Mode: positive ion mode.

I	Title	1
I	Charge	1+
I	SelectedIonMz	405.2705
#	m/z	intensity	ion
1	60.045	28
2	70.065	36
3	72.081	152	C4H10N+
4	84.081	34
5	86.097	652	C5H12N+
6	87.055	35
7	87.100	32
8	103.123	105	C5H15N2+
9	110.072	26
10	129.103	22
11	130.050	26
12	132.102	956	C6H14NO2+
13	133.106	64
14	148.061	23
15	157.134	247	C8H17N2O+
16	159.113	83	C7H15N2O2+
17	170.045	30
18	173.129	248	C8H17N2O2+
19	174.132	29
20	185.129	40	C9H17N2O2+
21	187.072	30
22	187.108	62	C8H15N2O3+
23	201.124	97	C9H17N2O3+
24	203.139	1000	C9H19N2O3+
25	204.143	90
26	205.082	78	C7H13N2O5+
27	219.134	60	C9H19N2O4+ (loss of C9H18N2O2)
28	286.177	20
//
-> Ion formula C18H37N4O6+; adduct and structure open. (p = 0.93). It comes off at 0.6 min.

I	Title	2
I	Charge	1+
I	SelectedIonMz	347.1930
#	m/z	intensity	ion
1	56.050	29
2	60.045	60	C2H6NO+
3	70.029	35
4	72.081	227	C4H10N+
5	74.060	140	C3H8NO+
6	84.045	140	C4H6NO+
7	84.081	30
8	86.097	494	C5H12N+
9	87.055	41	C3H7N2O+
10	88.039	105	C3H6NO2+
11	101.071	214	C4H9N2O+
12	102.055	45	C4H8NO2+
13	106.050	176	C3H8NO3+
14	118.086	126	C5H12NO2+
15	119.082	28
16	129.102	70	C6H13N2O+
17	130.050	362	C5H8NO3+
18	142.123	66	C8H16NO+
19	143.118	67	C7H15N2O+
20	147.077	573	C5H11N2O3+
21	148.080	32
22	157.061	29
23	158.045	82	C6H8NO4+ (loss of C8H19N3O2)
24	173.129	317	C8H17N2O2+ (loss of C6H10N2O4)
25	184.108	25
26	185.056	109	C7H9N2O4+ (loss of C7H18N2O2)
27	187.144	1000	C9H19N2O2+ (loss of C5H8N2O4)
28	188.148	55
29	197.129	118	C10H17N2O2+ (loss of C4H10N2O4)
30	201.124	60	C9H17N2O3+ (loss of C5H10N2O3)
31	203.067	43	C7H11N2O5+ (loss of C7H16N2O)
32	215.139	288	C10H19N2O3+ (loss of C4H8N2O3)
33	225.124	34
34	231.061	92	C8H11N2O6+ (loss of C6H16N2)
35	312.155	28
36	329.182	27
//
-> C14H27N4O6+; most likely C14H26N4O6 as [M+H]+. No structure assigned. (p = 0.96). It comes off at 0.4 min.

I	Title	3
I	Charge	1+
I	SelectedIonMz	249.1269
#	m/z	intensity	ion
1	56.050	445	C3H6N+ (loss of C7H15NO3S)
2	61.011	96	C2H5S+ (loss of C8H16N2O3)
3	72.081	49	C4H10N+ valine immonium
4	74.060	59	C3H8NO+ (loss of C7H13NO2S)
5	104.053	1000	C4H10NS+ (piece *C(N)CCSC)
6	105.056	44
7	106.049	25
8	118.086	47	C5H12NO2+ (piece *NC(C(=O)O)C(C)C)
9	155.118	27	C8H15N2O+ (loss of C2H6O2S)
10	158.100	30	C8H16NS+ (loss of C2H5NO3)
11	201.124	105	C9H17N2O3+ (loss of CH4S)
12	203.122	36	C9H19N2OS+ (loss of CH2O2)
13	249.127	82	C10H21N2O3S+ (precursor)
//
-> Level 2: met-val | C10H20N2O3S | [M+H]+ | C(=O)(NC(C(=O)O)C(C)C)C(N)CCSC Isomers are not excluded. It comes off at 0.6 min.

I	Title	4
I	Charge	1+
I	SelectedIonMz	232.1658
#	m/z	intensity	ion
1	55.055	46	C4H7+ (loss of C6H15N3O3)
2	60.045	27
3	70.065	119	C4H8N+ (loss of C6H14N2O3)
4	72.081	882	C4H10N+ (loss of C6H12N2O3)
5	74.060	26
6	84.045	52	C4H6NO+ (loss of C6H16N2O2)
7	84.081	184	C5H10N+ (loss of C5H12N2O3)
8	86.097	1000	C5H12N+ (loss of C5H10N2O3)
9	87.055	59	C3H7N2O+ (loss of C7H15NO2)
10	87.100	42
11	88.039	107	C3H6NO2+ (loss of C7H16N2O)
12	100.076	67	C5H10NO+ (loss of C5H12N2O2)
13	101.079	45
14	103.123	255	C5H15N2+ (loss of C5H7NO3)
15	114.066	155	C4H8N3O+ (loss of C6H14O2)
16	116.071	260	C5H10NO2+ (loss of C5H12N2O)
17	117.074	80
18	118.086	49	C5H12NO2+ (loss of C5H10N2O)
19	120.066	34
20	125.071	24
21	127.087	48	C6H11N2O+ (loss of C4H11NO2)
22	129.103	53	C6H13N2O+ (loss of C4H9NO2)
23	130.050	94	C5H8NO3+ (loss of C5H14N2)
24	133.061	52	C4H9N2O3+ (loss of C6H13N)
25	152.071	100
26	169.134	25
27	171.077	69
28	172.080	31
29	173.092	42	C7H13N2O3+ (loss of C3H9N)
30	196.061	110
31	197.064	88
32	198.077	56
33	214.155	61	C10H20N3O2+ (loss of H2O)
34	215.103	29
35	215.139	42	C10H19N2O3+ (loss of NH3)
36	232.166	50	C10H22N3O3+ (precursor)
//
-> C10H22N3O3+; most likely C10H21N3O3 as [M+H]+. No structure assigned. (p = 0.90). It comes off at 0.3 min.
Structure candidates for C10H21N3O3 [M+H]+, most likely first: 2-amino-5-(5-aminopentylamino)-5-oxopentanoic acid, NCCCCCNC(=O)CCC(N)C(=O)O 0.18; CNCCCCNC(=O)CCC(N)C(=O)O (in silico) 0.06; not listed 0.76

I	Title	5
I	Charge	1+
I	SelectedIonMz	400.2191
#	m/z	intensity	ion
1	70.065	540	C4H8N+
2	71.069	22
3	141.066	65	C6H9N2O2+
4	169.061	76	C7H9N2O3+
5	169.134	37
6	186.088	76	C7H12N3O3+
7	215.139	1000	C10H19N2O3+ (loss of C7H11N3O3)
8	216.143	114
//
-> C17H30N5O6+; most likely C17H29N5O6 as [M+H]+. No structure assigned. Class: Polypeptides. (p = 0.99). It comes off at 0.6 min.

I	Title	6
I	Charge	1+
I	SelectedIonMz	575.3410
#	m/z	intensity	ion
1	55.055	57	C4H7+
2	70.065	315	C4H8N+
3	72.081	1000	C4H10N+
4	73.084	52
5	74.060	65	C3H8NO+
6	84.081	412	C5H10N+
7	86.097	648	C5H12N+
8	110.072	79	C5H8N3+
9	125.108	70	C7H13N2+
10	129.103	603	C6H13N2O+
11	130.087	372	C6H12NO2+
12	142.123	228	C8H16NO+
13	147.113	496	C6H15N2O2+
14	152.107	139	C9H14NO+
15	157.097	52	C7H13N2O2+
16	169.097	59	C8H13N2O2+
17	169.134	71	C9H17N2O+
18	173.129	194	C8H17N2O2+
19	181.061	78	C8H9N2O3+
20	183.113	52	C9H15N2O2+
21	187.108	78	C8H15N2O3+
22	187.145	359	C9H19N2O2+
23	197.129	269	C10H17N2O2+
24	201.124	102	C9H17N2O3+
25	203.103	357	C8H15N2O4+
26	209.093	79	C10H13N2O3+
27	215.103	75	C9H15N2O4+
28	215.139	331	C10H19N2O3+
29	226.119	135	C10H16N3O3+
30	244.130	147	C10H18N3O4+
31	245.114	108	C10H17N2O5+
32	262.140	594	C10H20N3O5+
33	263.143	57
34	296.197	78	C15H26N3O3+
35	361.209	168	C15H29N4O6+
36	575.340	152	C25H47N6O9+ (precursor)
//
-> C25H47N6O9+; most likely C25H46N6O9 as [M+H]+. No structure assigned. Class: Polypeptides. (p = 0.99). It comes off at 0.6 min.

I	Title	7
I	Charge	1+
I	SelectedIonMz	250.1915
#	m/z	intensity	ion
1	56.050	59	C3H6N+ (loss of C11H18N2O)
2	70.065	21
3	72.081	41	C4H10N+ (loss of C10H14N2O)
4	74.060	366	C3H8NO+ (loss of C11H16N2)
5	84.045	46	C4H6NO+ (loss of C10H18N2)
6	84.081	43	C5H10N+ (loss of C9H14N2O)
7	86.097	608	C5H12N+ (loss of C9H12N2O)
8	87.100	31
9	103.123	345	C5H15N2+ (loss of C9H9NO)
10	104.053	62
11	104.126	18
12	110.071	173	C5H8N3+ (loss of C9H16O)
13	120.081	884	C8H10N+ (loss of C6H14N2O)
14	121.084	75
15	129.102	25
16	133.032	57
17	150.059	239
18	157.097	44
19	166.061	51
20	167.129	99
21	178.134	54	C10H16N3+ (loss of C4H8O)
22	190.054	78
23	205.101	25
24	223.155	51
25	232.118	29
26	233.165	103	C14H21N2O+ (loss of NH3)
27	234.124	24
28	250.192	1000	C14H24N3O+ (precursor)
//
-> C14H24N3O+; most likely C14H23N3O as [M+H]+. No structure assigned. Class: Carboxylic acids and derivatives. (p = 0.98). It comes off at 0.4 min.
Structure candidates for C14H23N3O [M+H]+, most likely first: 2-amino-N-(5-aminopentyl)-3-phenylpropanamide, NCCCCCNC(=O)C(N)Cc1ccccc1 (in silico) 0.22; not listed 0.78

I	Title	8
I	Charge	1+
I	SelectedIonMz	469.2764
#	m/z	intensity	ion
1	56.050	49	C3H6N+
2	70.065	103	C4H8N+
3	72.081	299	C4H10N+
4	74.060	311	C3H8NO+
5	84.081	47	C5H10N+
6	86.097	555	C5H12N+
7	110.071	672	C5H8N3+
8	116.071	80	C5H10NO2+
9	120.081	636	C8H10N+
10	121.084	58
11	129.103	48	C6H13N2O+
12	132.102	79	C6H14NO2+
13	134.081	386	C5H12NO3+
14	136.076	212	C8H10NO+
15	143.118	281	C7H15N2O+
16	155.043	47
17	156.077	1000	C6H10N3O2+
18	157.080	62
19	171.113	130	C8H15N2O2+
20	173.129	48	C8H17N2O2+
21	187.145	81	C9H19N2O2+
22	197.104	49	C8H13N4O2+
23	199.181	128	C11H23N2O+
24	215.139	96	C10H19N2O3+
25	225.098	305	C9H13N4O3+
26	233.150	291	C10H21N2O4+
27	237.123	263	C12H17N2O3+
28	243.109	456	C9H15N4O4+
29	244.112	50
30	255.132	181
31	267.109	107	C11H15N4O4+
32	268.127	129
33	269.093	79
34	269.111	126
35	286.177	83	C13H24N3O4+ (loss of C8H13N3O2)
36	469.277	127	C21H37N6O6+ (precursor)
//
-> C21H37N6O6+; most likely C21H36N6O6 as [M+H]+. No structure assigned. (p = 0.90). It comes off at 0.6 min.

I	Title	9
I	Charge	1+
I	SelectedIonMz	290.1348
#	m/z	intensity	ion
1	55.055	29
2	70.029	177	C3H4NO+
3	72.081	1000	C4H10N+
4	73.084	44
5	74.024	49	C2H4NO2+
6	74.060	33
7	84.045	47	C4H6NO+
8	85.040	41	C3H5N2O+
9	86.097	62	C5H12N+
10	88.039	81	C3H6NO2+
11	99.055	62	C4H7N2O+ (loss of C7H13NO5)
12	100.039	53	C4H6NO2+ (loss of C7H14N2O4)
13	101.071	23
14	117.066	41	C4H9N2O2+ (loss of C7H11NO4)
15	118.086	610	C5H12NO2+ (loss of C6H8N2O4)
16	119.090	31
17	127.050	288	C5H7N2O2+ (loss of C6H13NO4)
18	128.035	34
19	129.103	354	C6H13N2O+ (loss of C5H7NO5)
20	130.106	22
21	145.061	396	C5H9N2O3+ (loss of C6H11NO3)
22	145.097	65	C6H13N2O2+ (loss of C5H7NO4)
23	157.097	49	C7H13N2O2+ (loss of C4H7NO4)
24	157.134	40
25	173.056	312	C6H9N2O4+ (loss of C5H11NO2)
26	173.092	41	C7H13N2O3+ (loss of C4H7NO3)
27	174.059	22
28	175.108	234	C7H15N2O3+ (loss of C4H5NO3)
29	208.108	24
30	209.092	44	C10H13N2O3+ (loss of CH7NO3)
31	226.119	483	C10H16N3O3+ (loss of CH2O2 + H2O)
32	227.122	56
33	244.129	35
34	254.114	28
35	272.124	56	C11H18N3O5+ (loss of H2O)
36	290.135	49	C11H20N3O6+ (precursor)
//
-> C11H20N3O6+; most likely C11H19N3O6 as [M+H]+. No structure assigned. Class: Polypeptides. (p = 0.99). It comes off at 0.4 min.
Structure candidates for C11H19N3O6 [M+H]+, most likely first: Asp-Gly-Val, CC(C)C(NC(=O)CNC(=O)C(N)CC(=O)O)C(=O)O 0.43; not listed 0.57

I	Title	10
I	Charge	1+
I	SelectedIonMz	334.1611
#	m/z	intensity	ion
1	56.050	41	C3H6N+
2	60.045	113	C2H6NO+
3	72.081	321	C4H10N+
4	74.060	60	C3H8NO+
5	84.045	40	C4H6NO+
6	86.097	484	C5H12N+
7	87.055	104	C3H7N2O+
8	88.039	36
9	101.071	98	C4H9N2O+
10	102.055	36
11	104.053	93
12	118.086	329	C5H12NO2+
13	126.055	71	C6H8NO2+
14	128.107	44	C7H14NO+
15	133.032	51
16	141.066	47	C6H9N2O2+ (loss of C7H15NO5)
17	142.123	33
18	144.066	37
19	150.059	174
20	159.077	193	C6H11N2O3+ (loss of C7H13NO4)
21	159.113	42	C7H15N2O2+ (loss of C6H9NO5)
22	171.077	83	C7H11N2O3+ (loss of C6H13NO4)
23	173.129	1000	C8H17N2O2+ (loss of C5H7NO5)
24	174.132	87
25	187.072	61	C7H11N2O4+ (loss of C6H13NO3)
26	187.108	33
27	187.144	510	C9H19N2O2+ (loss of C4H5NO5)
28	188.148	51
29	189.087	69	C7H13N2O4+ (loss of C6H11NO3)
30	199.072	46	C8H11N2O4+ (loss of C5H13NO3)
31	201.124	445	C9H17N2O3+ (loss of C4H7NO4)
32	202.127	46
33	205.119	75	C8H17N2O4+ (loss of C5H7NO3)
34	215.139	91	C10H19N2O3+ (loss of C3H5NO4)
35	217.082	50	C8H13N2O5+ (loss of C5H11NO2)
36	229.118	41	C10H17N2O4+ (loss of C3H7NO3)
//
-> C13H24N3O7+; most likely C13H23N3O7 as [M+H]+. No structure assigned. (p = 0.98). It comes off at 0.5 min.

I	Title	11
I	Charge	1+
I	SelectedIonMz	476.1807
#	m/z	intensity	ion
1	56.050	42	C3H6N+
2	70.065	815	C4H8N+
3	71.069	31
4	72.081	22
5	86.096	38
6	116.071	22
7	133.061	113	C4H9N2O3+
8	147.077	20
9	153.066	26
10	171.077	137	C7H11N2O3+
11	213.087	152	C9H13N2O4+
12	219.080	75
13	230.114	1000	C9H16N3O4+
14	231.117	94
//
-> Ion formula C18H30N5O8S+; adduct and structure open. Class: Carboxylic acids and derivatives. (p = 0.99). It comes off at 0.5 min.

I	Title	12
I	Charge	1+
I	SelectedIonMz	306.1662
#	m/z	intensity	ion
1	60.045	73	C2H6NO+
2	86.097	300	C5H12N+
3	87.055	100	C3H7N2O+
4	116.071	34
5	128.107	41	C7H14NO+ (loss of C5H10N2O5)
6	143.082	28
7	161.092	28
8	173.129	1000	C8H17N2O2+ (loss of C4H7NO4)
9	174.039	22
10	174.132	89
11	189.087	32
12	201.124	191	C9H17N2O3+ (loss of C3H7NO3)
13	288.155	36
//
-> C12H24N3O6+; most likely C12H23N3O6 as [M+H]+. No structure assigned. (p = 0.99). It comes off at 0.4 min.
Structure candidates for C12H23N3O6 [M+H]+, most likely first: Ser-Leu-Ser, CC(C)CC(NC(=O)C(N)CO)C(=O)NC(CO)C(=O)O 0.17; Leu-Ser-Ser, CC(C)CC(N)C(=O)NC(CO)C(=O)NC(CO)C(=O)O 0.03; not listed 0.80

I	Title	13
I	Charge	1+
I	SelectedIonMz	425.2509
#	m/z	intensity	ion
1	70.065	26
2	72.081	152	C4H10N+
3	84.081	24
4	86.097	33
5	110.072	1000	C5H8N3+
6	111.075	47
7	120.081	30
8	129.103	48	C6H13N2O+
9	136.076	52	C8H10NO+
10	138.067	62	C6H8N3O+
11	143.118	119	C7H15N2O+
12	156.077	95	C6H10N3O2+
13	209.140	103	C10H17N4O+
14	237.135	123	C11H17N4O2+ (loss of C8H16N2O3)
15	255.145	502	C11H19N4O3+ (loss of C8H14N2O2)
16	256.149	56
17	290.161	97	C14H20N5O2+ (loss of C5H13NO3)
18	308.172	157	C14H22N5O3+ (loss of C5H11NO2)
19	309.175	28
20	326.183	21
21	425.251	142	C19H33N6O5+ (precursor)
//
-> C19H33N6O5+; most likely C19H32N6O5 as [M+H]+. No structure assigned. (p = 0.99). It comes off at 0.7 min.

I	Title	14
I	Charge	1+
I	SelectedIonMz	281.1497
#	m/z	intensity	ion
1	55.055	31
2	72.081	591	C4H10N+
3	73.084	26
4	91.054	23
5	100.076	52	C5H10NO+ (loss of C9H11NO3)
6	118.086	22
7	119.049	48	C8H7O+ (loss of C6H14N2O3)
8	121.065	24
9	136.076	1000	C8H10NO+ (loss of C6H11NO3)
10	137.079	87
11	165.055	72	C9H9O3+ (loss of C5H12N2O)
12	182.082	111	C9H12NO3+ (loss of C5H9NO)
13	235.144	24
14	264.123	77	C14H18NO4+ (loss of NH3)
15	281.150	84	C14H21N2O4+ (precursor)
//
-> Ion formula C14H21N2O4+; adduct and structure open. (p = 1.00). It comes off at 0.6 min.

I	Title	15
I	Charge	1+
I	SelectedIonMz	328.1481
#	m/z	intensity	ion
1	70.065	38	C4H8N+
2	72.081	20	C4H10N+
3	82.027	86	C2H5NNaO+
4	84.045	8
5	84.081	94	C5H10N+
6	86.097	30	C5H12N+
7	110.021	27	C3H5NNaO2+
8	110.071	47	C5H8N3+
9	116.071	10
10	118.086	23	C5H12NO2+
11	128.032	351	C3H7NNaO3+
12	129.035	12
13	129.103	44	C6H13N2O+ (loss of C6H10NNaO5)
14	156.077	28	C6H10N3O2+ (loss of C6H13NaO4)
15	164.068	11
16	195.111	126	C8H16N2NaO2+ (loss of C4H7NO4)
17	196.114	7
18	199.070	12
19	211.106	10
20	223.105	97	C9H16N2NaO3+ (loss of C3H7NO3)
21	224.109	8
22	229.080	61	C7H14N2NaO5+ (loss of C5H9NO)
23	241.116	105	C9H18N2NaO4+ (loss of C3H5NO2)
24	242.120	11
25	266.148	9
26	280.127	16	C11H19N3NaO4+ (loss of CH4O2)
27	298.138	44	C11H21N3NaO5+ (loss of CH2O)
28	310.137	113	C12H21N3NaO5+ (loss of H2O)
29	311.141	15
30	328.148	1000	C12H23N3NaO6+ (precursor)
//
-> C12H23N3NaO6+; most likely C12H23N3O6 as [M+Na]+. No structure assigned. (p = 1.00). It comes off at 0.4 min.

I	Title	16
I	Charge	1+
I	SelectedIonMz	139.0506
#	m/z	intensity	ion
1	74.097	21
2	80.948	23
3	81.045	33
4	93.045	74	C5H5N2+ (loss of CH2O2)
5	95.060	164	C5H7N2+ (loss of CO2)
6	97.040	15	C4H5N2O+ (loss of C2H2O)
7	121.040	654	C6H5N2O+ (loss of H2O)
8	121.065	48
9	122.043	45
10	123.056	175
11	139.051	1000	C6H7N2O2+ (precursor)
//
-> C6H6N2O2, [M+H]+: Urocanic acid or an isomer (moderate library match). O=C(O)C=Cc1cnc[nH]1. It comes off at 0.3 min.

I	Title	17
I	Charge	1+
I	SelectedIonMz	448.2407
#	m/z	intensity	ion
1	60.045	44	C2H6NO+
2	70.065	21
3	72.081	23
4	84.081	70	C5H10N+
5	86.097	1000	C5H12N+
6	87.100	58
7	117.066	64	C4H9N2O2+
8	120.066	44	C4H10NO3+
9	129.103	43	C6H13N2O+
10	132.102	26
11	145.061	482	C5H9N2O3+
12	146.064	28
13	157.134	69	C8H17N2O+
14	171.077	262	C7H11N2O3+
15	185.129	39
16	189.087	23
17	198.088	21
18	215.139	100	C10H19N2O3+
19	216.098	659	C8H14N3O4+
20	217.082	43	C8H13N2O5+
21	217.102	47
22	219.134	22
23	233.150	158	C10H21N2O4+
24	284.161	34
25	286.176	27
26	301.187	112	C13H25N4O4+ (loss of C5H9NO4)
27	329.182	90	C14H25N4O5+ (loss of C4H9NO3)
28	430.230	40	C18H32N5O7+ (loss of H2O)
//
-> C18H34N5O8+; most likely C18H33N5O8 as [M+H]+. No structure assigned. (p = 1.00). It comes off at 0.6 min.

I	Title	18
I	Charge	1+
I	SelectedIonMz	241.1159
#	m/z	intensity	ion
1	69.070	14
2	70.065	22	C4H8N+ (loss of C5H10NNaO4)
3	72.081	35	C4H10N+ (loss of C5H8NNaO4)
4	74.024	13
5	74.060	16
6	83.061	191	C4H7N2+ (loss of C5H11NaO4)
7	84.045	183	C4H6NO+ (loss of C5H12NNaO3)
8	84.081	44	C5H10N+ (loss of C4H8NNaO4)
9	86.097	284	C5H12N+ (loss of C4H6NNaO4)
10	110.072	14
11	120.012	26
12	122.027	17
13	127.050	28	C5H7N2O2+ (loss of C4H11NaO2)
14	128.032	512	C3H7NNaO3+ (loss of C6H11NO)
15	129.035	17
16	129.066	97	C5H9N2O2+ (loss of C4H9NaO2)
17	129.102	14
18	132.102	122	C6H14NO2+ (loss of C3H4NNaO2)
19	141.066	12
20	151.984	31
21	154.084	10
22	156.077	17
23	164.082	24
24	168.113	82
25	169.134	10
26	175.119	16
27	196.145	67
28	197.129	225
29	210.088	87
30	211.106	33	C8H16N2NaO3+ (loss of CH2O)
31	214.119	23
32	223.106	16
33	225.160	19
34	241.116	1000	C9H18N2NaO4+ (precursor)
//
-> C9H18N2NaO4+; most likely C9H18N2O4 as [M+Na]+. No structure assigned. (p = 0.94). It comes off at 0.5 min.

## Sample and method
Source: Homo sapiens
MS platform: Q Exactive
Study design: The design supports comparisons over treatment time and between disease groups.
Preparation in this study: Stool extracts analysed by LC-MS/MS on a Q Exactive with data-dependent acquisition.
Sample metadata: clinical group: Crohn's disease; material: feces; time: week 1
Title: Untargeted Metabolomics Samples UCSD
Keywords: untargeted metabolomics, LCMS
